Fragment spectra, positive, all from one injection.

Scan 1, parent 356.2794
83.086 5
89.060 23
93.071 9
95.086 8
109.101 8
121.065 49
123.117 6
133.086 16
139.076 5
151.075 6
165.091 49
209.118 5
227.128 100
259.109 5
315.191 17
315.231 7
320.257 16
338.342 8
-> Ion formula C20H38NO4+; adduct and structure open. Class: Benzene and substituted derivatives. (p = 1.00). tR 10.5 min.
Annotated peaks: 227.128 C12H19O4+; 165.091 C10H13O2+; 151.075 C9H11O2+; 139.076 C8H11O2+; 123.117 C9H15+; 121.065 C8H9O+; 109.101 C8H13+; 95.086 C7H11+; 93.071 C7H9+; 83.086 C6H11+

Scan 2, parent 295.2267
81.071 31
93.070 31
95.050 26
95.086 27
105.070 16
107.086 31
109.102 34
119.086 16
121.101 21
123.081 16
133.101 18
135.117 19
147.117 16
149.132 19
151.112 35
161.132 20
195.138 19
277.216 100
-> Ion C18H31O3+, likely [M+H]+ of C18H30O3; structure open. (p = 0.84). tR 10.5 min.
Annotated peaks: 277.216 C18H29O2+; 195.138 C12H19O2+; 161.132 C12H17+; 151.112 C10H15O+; 149.132 C11H17+; 147.117 C11H15+; 135.117 C10H15+; 133.101 C10H13+; 123.081 C8H11O+; 121.101 C9H13+; 119.086 C9H11+; 109.102 C8H13+; 107.086 C8H11+; 105.070 C8H9+; 95.086 C7H11+; 95.050 C6H7O+; 93.070 C7H9+; 81.071 C6H9+

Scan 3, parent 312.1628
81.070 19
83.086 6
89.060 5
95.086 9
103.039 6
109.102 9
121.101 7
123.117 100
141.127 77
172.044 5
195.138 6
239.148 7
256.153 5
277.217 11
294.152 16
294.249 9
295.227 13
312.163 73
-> Ion formula C16H26NO3S+; adduct and structure open. (p = 0.98). tR 10.5 min.
Annotated peaks: 312.163 C16H26NO3S+ (precursor); 294.152 C16H24NO2S+; 239.148 C14H23OS+; 195.138 C12H19O2+; 172.044 C7H10NO2S+; 141.127 C9H17O+; 123.117 C9H15+; 121.101 C9H13+; 109.102 C8H13+; 103.039 C4H7O3+; 95.086 C7H11+; 83.086 C6H11+; 81.070 C6H9+

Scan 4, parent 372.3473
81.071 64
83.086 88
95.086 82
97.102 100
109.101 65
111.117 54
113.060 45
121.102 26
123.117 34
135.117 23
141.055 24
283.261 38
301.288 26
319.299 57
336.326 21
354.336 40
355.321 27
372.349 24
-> Ion formula C22H46NO3+; adduct and structure open. (p = 1.00). tR 10.5 min.
Annotated peaks: 372.349 C22H46NO3+ (precursor); 355.321 C22H43O3+; 354.336 C22H44NO2+; 336.326 C22H42NO+; 135.117 C10H15+; 123.117 C9H15+; 121.102 C9H13+; 113.060 C6H9O2+; 111.117 C8H15+; 109.101 C8H13+; 97.102 C7H13+; 95.086 C7H11+; 83.086 C6H11+; 81.071 C6H9+

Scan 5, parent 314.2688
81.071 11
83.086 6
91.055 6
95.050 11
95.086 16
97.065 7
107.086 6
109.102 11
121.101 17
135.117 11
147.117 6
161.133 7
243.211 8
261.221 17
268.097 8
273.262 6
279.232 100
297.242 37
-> Ion formula C18H36NO3+; adduct and structure open. (p = 1.00). tR 10.6 min.
Annotated peaks: 297.242 C18H33O3+; 279.232 C18H31O2+; 261.221 C18H29O+; 243.211 C18H27+; 161.133 C12H17+; 147.117 C11H15+; 135.117 C10H15+; 121.101 C9H13+; 109.102 C8H13+; 107.086 C8H11+; 97.065 C6H9O+; 95.086 C7H11+; 95.050 C6H7O+; 91.055 C7H7+; 83.086 C6H11+; 81.071 C6H9+

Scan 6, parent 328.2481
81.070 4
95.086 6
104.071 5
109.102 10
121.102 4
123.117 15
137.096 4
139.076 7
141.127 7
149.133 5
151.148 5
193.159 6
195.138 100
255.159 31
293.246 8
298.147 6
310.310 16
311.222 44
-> Ion formula C18H34NO4+; adduct and structure open. (p = 0.99). tR 10.6 min.
Annotated peaks: 311.222 C18H31O4+; 255.159 C14H23O4+; 195.138 C12H19O2+; 193.159 C13H21O+; 151.148 C11H19+; 149.133 C11H17+; 141.127 C9H17O+; 139.076 C8H11O2+; 137.096 C9H13O+; 123.117 C9H15+; 121.102 C9H13+; 109.102 C8H13+; 95.086 C7H11+; 81.070 C6H9+

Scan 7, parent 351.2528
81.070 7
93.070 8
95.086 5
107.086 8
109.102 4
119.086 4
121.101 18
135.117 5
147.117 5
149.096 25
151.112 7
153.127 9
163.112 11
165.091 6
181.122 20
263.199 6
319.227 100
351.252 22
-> Ion C21H35O4+, likely [M+H]+ of C21H34O4; structure open. (p = 0.75). tR 10.6 min.
Annotated peaks: 351.252 C21H35O4+ (precursor); 319.227 C20H31O3+; 181.122 C11H17O2+; 165.091 C10H13O2+; 163.112 C11H15O+; 153.127 C10H17O+; 151.112 C10H15O+; 149.096 C10H13O+; 147.117 C11H15+; 135.117 C10H15+; 121.101 C9H13+; 119.086 C9H11+; 109.102 C8H13+; 107.086 C8H11+; 95.086 C7H11+; 93.070 C7H9+; 81.070 C6H9+

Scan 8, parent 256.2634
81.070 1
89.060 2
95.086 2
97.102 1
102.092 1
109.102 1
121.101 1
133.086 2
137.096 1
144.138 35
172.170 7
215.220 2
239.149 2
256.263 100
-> Ion formula C16H34NO+; adduct and structure open. (p = 1.00). tR 10.6 min.
Annotated peaks: 256.263 C16H34NO+ (precursor); 172.170 C10H22NO+; 144.138 C8H18NO+; 102.092 C5H12NO+; 95.086 C7H11+

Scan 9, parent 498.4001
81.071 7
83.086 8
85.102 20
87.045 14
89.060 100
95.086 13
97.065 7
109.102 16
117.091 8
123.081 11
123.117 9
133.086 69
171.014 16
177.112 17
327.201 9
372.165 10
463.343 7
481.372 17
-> Ion C25H56NO8+, likely [M+NH4]+ of C25H52O8; structure open. Class: Organooxygen compounds. (p = 0.94). tR 10.6 min.
Annotated peaks: 327.201 C14H31O8+; 177.112 C8H17O4+; 171.014 C3H7O8+; 133.086 C6H13O3+; 123.117 C9H15+; 123.081 C8H11O+; 117.091 C6H13O2+; 109.102 C8H13+; 97.065 C6H9O+; 95.086 C7H11+; 89.060 C4H9O2+; 87.045 C4H7O2+; 85.102 C6H13+; 83.086 C6H11+; 81.071 C6H9+
Possible structures for C25H52O8 [M+NH4]+ (probability): CCCCCCCCCCCOCCOCCOCCOCCOCCOCCOCCO 0.37; something else 0.63

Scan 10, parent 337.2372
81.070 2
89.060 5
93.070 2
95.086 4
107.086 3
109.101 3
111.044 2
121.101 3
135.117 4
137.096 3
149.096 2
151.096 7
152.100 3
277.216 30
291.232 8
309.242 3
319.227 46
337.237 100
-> Ion formula C20H33O4+; adduct and structure open. (p = 1.00). tR 10.6 min.
Annotated peaks: 337.237 C20H33O4+ (precursor); 319.227 C20H31O3+; 291.232 C19H31O2+; 277.216 C18H29O2+; 151.096 C6H15O4+; 149.096 C10H13O+; 137.096 C9H13O+; 135.117 C10H15+; 121.101 C9H13+; 111.044 C6H7O2+; 109.101 C8H13+; 107.086 C8H11+; 95.086 C7H11+; 93.070 C7H9+; 81.070 C6H9+

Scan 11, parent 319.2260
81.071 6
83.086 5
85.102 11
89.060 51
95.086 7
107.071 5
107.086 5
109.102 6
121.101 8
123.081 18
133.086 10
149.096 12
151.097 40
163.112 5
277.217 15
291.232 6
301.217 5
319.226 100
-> Ion formula C20H31O3+; adduct and structure open. (p = 1.00). tR 10.7 min.
Annotated peaks: 319.226 C20H31O3+ (precursor); 301.217 C20H29O2+; 291.232 C19H31O2+; 277.217 C18H29O2+; 163.112 C11H15O+; 149.096 C10H13O+; 123.081 C8H11O+; 121.101 C9H13+; 109.102 C8H13+; 107.086 C8H11+; 107.071 C4H11O3+; 95.086 C7H11+; 85.102 C6H13+; 83.086 C6H11+; 81.071 C6H9+

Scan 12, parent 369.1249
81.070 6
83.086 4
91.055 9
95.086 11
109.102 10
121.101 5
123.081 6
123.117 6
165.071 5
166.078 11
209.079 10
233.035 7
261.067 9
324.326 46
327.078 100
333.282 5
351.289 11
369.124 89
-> Ion C21H22O4P+, likely [M+H]+ of C21H21O4P; structure open. (p = 0.92). tR 10.7 min.
Annotated peaks: 369.124 C21H22O4P+ (precursor); 327.078 C18H16O4P+; 261.067 C14H14O3P+; 166.078 C13H10+•; 165.071 C13H9+; 123.117 C9H15+; 123.081 C8H11O+; 121.101 C9H13+; 109.102 C8H13+; 95.086 C7H11+; 91.055 C7H7+; 83.086 C6H11+; 81.070 C6H9+

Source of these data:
Source: Pseudo-nitzschia pungens
Acquired on: Q Exactive
Study design: Non-targeted metabolomics of cell extracts from several Pseudo-nitzschia diatom species, compared with standards of domoic acid related compounds. The design compares species, with one extract per species.
Preparation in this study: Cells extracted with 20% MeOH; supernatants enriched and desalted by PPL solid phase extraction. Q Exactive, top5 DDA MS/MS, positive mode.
This injection: material: cell extract; extract: 20% methanol; method: Q Exactive, positive mode, top5 DDA
Study: Pseudonitzschia Cell Extracts 191228
Keywords: Pseudo-Nitzschia, Metabolomics, GNPS
Repository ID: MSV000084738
